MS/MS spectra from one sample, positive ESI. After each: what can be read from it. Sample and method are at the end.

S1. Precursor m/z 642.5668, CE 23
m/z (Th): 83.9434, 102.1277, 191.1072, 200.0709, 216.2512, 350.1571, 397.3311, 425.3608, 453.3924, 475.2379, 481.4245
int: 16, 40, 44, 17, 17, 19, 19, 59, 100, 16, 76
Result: Composition C38H76NO6+; not identified further. Class: Glycerolipids. (p = 1.00). Observed at 722 s.
Peak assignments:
191.1072 C12H15O2+
397.3311 C24H45O4+
453.3924 C28H53O4+
481.4245 C30H57O4+

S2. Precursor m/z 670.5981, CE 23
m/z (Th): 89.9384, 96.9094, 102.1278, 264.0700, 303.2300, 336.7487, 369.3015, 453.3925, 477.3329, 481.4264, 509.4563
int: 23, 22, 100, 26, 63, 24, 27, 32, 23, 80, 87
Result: Composition C40H80NO6+; not identified further. Class: Glycerolipids. (p = 0.99). Observed at 720 s.
Peak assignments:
453.3925 C28H53O4+
481.4264 C30H57O4+
509.4563 C32H61O4+

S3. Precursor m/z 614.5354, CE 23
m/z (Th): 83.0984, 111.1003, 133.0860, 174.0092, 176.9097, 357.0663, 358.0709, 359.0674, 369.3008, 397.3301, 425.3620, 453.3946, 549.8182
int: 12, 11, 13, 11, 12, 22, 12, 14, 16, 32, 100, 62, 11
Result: Ion C36H72NO6+, likely [M+NH4]+ of C36H68O6; structure open. Class: Glycerolipids. (p = 0.97). Observed at 725 s.
Peak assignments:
369.3008 C22H41O4+
397.3301 C24H45O4+
425.3620 C26H49O4+
453.3946 C28H53O4+

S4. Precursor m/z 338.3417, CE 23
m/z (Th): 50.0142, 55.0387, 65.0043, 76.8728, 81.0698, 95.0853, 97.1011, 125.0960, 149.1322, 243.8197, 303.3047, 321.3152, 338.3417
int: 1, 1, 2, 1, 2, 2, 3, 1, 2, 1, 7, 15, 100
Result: Composition C22H44NO+; not identified further. (p = 1.00). Observed at 730 s.
Peak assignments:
81.0698 C6H9+
95.0853 C7H11+
97.1011 C7H13+
125.0960 C8H13O+
149.1322 C11H17+
303.3047 C22H39+
321.3152 C22H41O+
338.3417 C22H44NO+ precursor

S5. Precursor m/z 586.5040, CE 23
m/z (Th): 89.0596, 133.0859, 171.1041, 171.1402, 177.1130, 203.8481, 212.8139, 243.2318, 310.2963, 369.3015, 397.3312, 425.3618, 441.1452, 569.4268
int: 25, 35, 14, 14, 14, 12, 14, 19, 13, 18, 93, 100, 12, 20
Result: Tentative composition C34H68NO6+. Observed at 730 s.
Peak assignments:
171.1041 C12H13N+•
243.2318 C15H31O2+
397.3312 C24H45O4+
425.3618 C26H49O4+

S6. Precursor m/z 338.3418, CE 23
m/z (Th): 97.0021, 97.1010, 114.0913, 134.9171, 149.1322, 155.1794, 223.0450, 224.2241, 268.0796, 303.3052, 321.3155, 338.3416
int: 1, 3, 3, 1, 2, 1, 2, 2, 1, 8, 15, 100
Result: Ion C22H44NO+, likely [M+H]+ of C22H43NO; structure open. (p = 0.84). Observed at 719 s.
Peak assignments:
97.1010 C7H13+
114.0913 C6H12NO+
149.1322 C11H17+
155.1794 C11H23+
303.3052 C22H39+
321.3155 C22H41O+
338.3416 C22H44NO+ precursor

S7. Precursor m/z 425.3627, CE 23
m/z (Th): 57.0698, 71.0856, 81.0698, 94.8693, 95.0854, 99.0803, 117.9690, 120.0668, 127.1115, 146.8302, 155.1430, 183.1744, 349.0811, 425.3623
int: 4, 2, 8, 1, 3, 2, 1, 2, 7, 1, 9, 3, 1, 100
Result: Composition C26H49O4+; not identified further. Possibly formed in the source. (p = 1.00). Observed at 723 s.
Peak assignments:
57.0698 C4H9+
71.0856 C5H11+
81.0698 C6H9+
95.0854 C7H11+
99.0803 C6H11O+
127.1115 C8H15O+
155.1430 C10H19O+
183.1744 C12H23O+
425.3623 C26H49O4+ precursor

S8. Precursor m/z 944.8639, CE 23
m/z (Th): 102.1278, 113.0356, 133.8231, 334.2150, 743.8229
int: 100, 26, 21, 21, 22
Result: Composition C60H114NO6+; not identified further. (p = 0.90). Observed at 724 s.

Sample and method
Organism or sample type: Homo sapiens
Acquired on: Thermo Orbitrap Exploris 240
Preparation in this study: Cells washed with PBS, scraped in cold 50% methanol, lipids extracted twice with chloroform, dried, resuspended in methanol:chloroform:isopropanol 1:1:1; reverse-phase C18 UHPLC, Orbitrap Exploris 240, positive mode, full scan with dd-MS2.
Strain: HFF-hTERT fibroblasts
Material: cultured fibroblast cells
Time: 72 hours post infection
Treatment: mock infection
Sample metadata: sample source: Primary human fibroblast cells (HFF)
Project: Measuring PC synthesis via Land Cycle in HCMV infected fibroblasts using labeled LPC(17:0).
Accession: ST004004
